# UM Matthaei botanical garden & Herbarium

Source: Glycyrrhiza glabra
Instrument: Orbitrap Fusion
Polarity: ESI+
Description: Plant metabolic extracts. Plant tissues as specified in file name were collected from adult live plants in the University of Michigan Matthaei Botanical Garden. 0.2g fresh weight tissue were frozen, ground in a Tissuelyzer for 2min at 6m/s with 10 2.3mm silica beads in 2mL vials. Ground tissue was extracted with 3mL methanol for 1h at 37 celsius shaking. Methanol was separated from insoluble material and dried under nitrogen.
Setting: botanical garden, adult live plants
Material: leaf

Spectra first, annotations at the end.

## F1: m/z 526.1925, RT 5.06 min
TOP (50-100%): 261.112 [C15H17O4+]. HIGH (15-50%): 137.060 [C8H9O2+] / 151.075 [C9H11O2+] / 285.112 [C17H17O4+] / 303.123 [C17H19O5+]. MID (4-15%): 85.029 [C4H5O2+] / 127.039 [C6H7O3+] / 145.050 [C6H9O4+] / 161.060 [C10H9O2+] / 327.123 [C19H19O5+ (loss of C5H13NO7)].
## F2: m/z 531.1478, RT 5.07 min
TOP (50-100%): 531.148 [C24H28NaO12+ precursor]. HIGH (15-50%): 283.094 [C15H16NaO4+] / 487.158 [C23H28NaO10+ (loss of CO2)]. MID (4-15%): 227.053 [C8H12NaO6+] / 271.043 [C9H12NaO8+] / 445.147 [C21H26NaO9+ (loss of C3H2O3)]. LOW (0-4%): 167.031 / 177.088 [C9H14NaO2+] / 207.099 / 328.668.
## F3: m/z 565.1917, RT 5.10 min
TOP (50-100%): 317.066 [C16H13O7+]. HIGH (15-50%): 337.107 [C20H17O5+] / 349.108 / 379.118 / 391.118 / 403.117 [C24H19O6+ (loss of C3H14O7)] / 415.141 [C22H23O8+ (loss of C5H10O5)] / 433.128 [C25H21O7+ (loss of C2H12O6)] / 463.139 [C26H23O8+ (loss of CH10O5)] / 481.150 [C26H25O9+ (loss of CH8O4)].
## F4: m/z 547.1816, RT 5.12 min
TOP (50-100%): 337.108 [C20H17O5+] / 391.117 / 403.117 [C24H19O6+ (loss of C3H12O6)] / 415.140 [C22H23O8+ (loss of C5H8O4)] / 433.128 [C25H21O7+ (loss of C2H10O5)] / 469.150 [C25H25O9+ (loss of C2H6O3)] / 481.151 [C26H25O9+ (loss of CH6O3)]. HIGH (15-50%): 349.107 [C21H17O5+ (loss of C6H14O7)] / 451.139 [C25H23O8+ (loss of C2H8O4)] / 511.161 [C27H27O10+ (loss of 2 H2O)].
## F5: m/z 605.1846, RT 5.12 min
TOP (50-100%): 587.174 [C27H32NaO13+ (loss of H2O)] / 605.184 [C27H34NaO14+ precursor]. HIGH (15-50%): 485.141 [C23H26NaO10+ (loss of C4H8O4)] / 569.163. MID (4-15%): 333.827 / 333.863 / 467.133 / 497.146 [C26H25O10+ (loss of CH9NaO4)] / 515.152 [C24H28NaO11+ (loss of C3H6O3)] / 551.149.
## F6: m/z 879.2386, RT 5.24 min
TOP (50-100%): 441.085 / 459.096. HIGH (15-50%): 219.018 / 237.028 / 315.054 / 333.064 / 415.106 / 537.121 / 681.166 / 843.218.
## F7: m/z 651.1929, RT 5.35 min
TOP (50-100%): 379.118 [C22H19O6+] / 391.118 [C23H19O6+] / 415.117 / 433.129. HIGH (15-50%): 105.070 [C8H9+] / 337.107 [C20H17O5+] / 349.107 [C21H17O5+] / 367.118 [C21H19O6+] / 403.118 / 475.138 [C27H23O8+ (loss of C3H12O8)].
## F8: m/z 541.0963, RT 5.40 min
TOP (50-100%): 541.096 [C24H22NaO13+ precursor]. HIGH (15-50%): 271.042 [C9H12NaO8+] / 293.042 [C15H10NaO5+] / 497.105 [C23H22NaO11+ (loss of CO2)]. MID (4-15%): 227.053 [C8H12NaO6+] / 441.089 / 455.095 [C21H20NaO10+ (loss of C3H2O3)]. LOW (0-4%): 259.030 [C6H11O11+] / 292.035 [C15H9NaO5+•] / 509.165.
## F9: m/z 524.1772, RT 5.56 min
TOP (50-100%): 241.086 [C15H13O3+]. HIGH (15-50%): 489.140 [C24H25O11+ (loss of H2O + NH3)]. MID (4-15%): 85.029 [C4H5O2+] / 97.029 [C5H5O2+] / 127.039 [C6H7O3+] / 145.050 [C6H9O4+] / 259.096 [C15H15O4+]. LOW (0-4%): 105.019 / 159.028 / 283.096.
## F10: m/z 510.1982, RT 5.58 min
TOP (50-100%): 245.117 [C15H17O3+]. MID (4-15%): 85.029 [C4H5O2+] / 121.065 [C8H9O+] / 127.039 [C6H7O3+] / 145.049 [C6H9O4+] / 151.075 [C9H11O2+] / 269.118 [C17H17O3+] / 287.128 [C17H19O4+] / 311.129 [C19H19O4+ (loss of C5H13NO7)] / 353.140 [C21H21O5+ (loss of C3H11NO6)].
## F11: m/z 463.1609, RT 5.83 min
TOP (50-100%): 105.070 [C8H9+] / 215.107 [C14H15O2+] / 239.107 [C16H15O2+] / 257.117 [C16H17O3+]. HIGH (15-50%): 85.029 [C4H5O2+] / 127.039 [C6H7O3+] / 189.040 [C7H9O6+] / 281.117 [C18H17O3+ (loss of C5H10O7)] / 305.118 [C20H17O3+ (loss of C3H10O7)] / 323.128 [C20H19O4+ (loss of C3H8O6)].
## F12: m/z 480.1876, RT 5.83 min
TOP (50-100%): 215.107 [C14H15O2+]. MID (4-15%): 85.029 [C4H5O2+] / 105.070 [C8H9+] / 127.039 [C6H7O3+] / 145.050 [C6H9O4+] / 159.029 [C6H7O5+] / 231.050 [C9H11O7+] / 239.107 [C16H15O2+] / 257.117 [C16H17O3+] / 281.117 [C18H17O3+ (loss of C5H13NO7)].
## F13: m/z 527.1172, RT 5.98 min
TOP (50-100%): 279.063 [C15H12NaO4+] / 527.115 [C24H24NaO12+ precursor]. HIGH (15-50%): 441.116 [C21H22NaO9+ (loss of C3H2O3)]. MID (4-15%): 271.042 [C9H12NaO8+] / 483.125 [C23H24NaO10+ (loss of CO2)]. LOW (0-4%): 175.000 / 227.053 / 365.106 / 379.061.

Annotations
F1 (526.1925): C24H32NO12+; most likely C24H28O12 as [M+NH4]+. No structure assigned. Likely class: Stilbenes. (p = 1.00)
F2 (531.1478): C24H28NaO12+; most likely C24H28O12 as [M+Na]+. No structure assigned. (p = 0.99)
F3 (565.1917): The ion is C27H33O13+.
F4 (547.1816): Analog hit: 1-[2,4,6-Trihydroxy-3,5-bis(beta-D-glucopyranosyl)phenyl]-3-phenyl-1-propanone | O=C(CCc1ccccc1)c1c(O)c(C2OC(CO)C(O)C(O)C2O)c(O)c(C2OC(CO)C(O)C(O)C2O)c1O | [M+H-H2O]+ | delta -18.0106 | -H2O. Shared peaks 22, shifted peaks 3. That gives C27H31O12+. Treat the relationship as a lead only.
F5 (605.1846): The ion is C27H34NaO14+. Another ion of the same compound would help confirm this.
F6 (879.2386): Not annotated.
F7 (651.1929): C30H35O16+; most likely C30H34O16 as [M+H]+. No structure assigned. (p = 0.77)
F8 (541.0963): C24H22NaO13+; most likely C24H22O13 as [M+Na]+. No structure assigned. Likely class: Flavonoids.
Candidates for C24H22O13 [M+Na]+, with the chance of each: 13% O=C(O)CC(=O)OCC1OC(Oc2c(-c3ccccc3)oc3cc(O)cc(O)c3c2=O)C(O)C(O)C1O (in silico); 87% something else
F9 (524.1772): C24H30NO12+; most likely C24H26O12 as [M+NH4]+. No structure assigned.
F10 (510.1982): C24H32NO11+; most likely C24H28O11 as [M+NH4]+. No structure assigned. Likely class: Stilbenes. (p = 0.97).
Candidates for C24H28O11 [M+NH4]+, with the chance of each: 16% COc1cc(CCc2cccc(O)c2)cc(OC2OC(COC(=O)CC(=O)O)C(O)C(O)C2O)c1 (in silico); 84% something else
F11 (463.1609): C23H27O10+; most likely C23H26O10 as [M+H]+. No structure assigned. Likely class: Stilbenes.
Candidates for C23H26O10 [M+H]+, with the chance of each: 19% O=C(O)CC(=O)OCC1OC(Oc2cc(O)cc(CCc3ccccc3)c2)C(O)C(O)C1O (in silico); 81% something else
F12 (480.1876): C23H30NO10+; most likely C23H26O10 as [M+NH4]+. No structure assigned. Likely class: Stilbenes.
Candidates for C23H26O10 [M+NH4]+, with the chance of each: 20% O=C(O)CC(=O)OCC1OC(Oc2cc(O)cc(CCc3ccccc3)c2)C(O)C(O)C1O (in silico); 80% something else
F13 (527.1172): C24H24NaO12+; most likely C24H24O12 as [M+Na]+. No structure assigned. Likely class: Flavonoids.
Candidates for C24H24O12 [M+Na]+, with the chance of each: 16% O=C(O)CC(=O)OCC1OC(Oc2cc(O)c3c(c2)OC(c2ccccc2)CC3=O)C(O)C(O)C1O (in silico); 84% something else
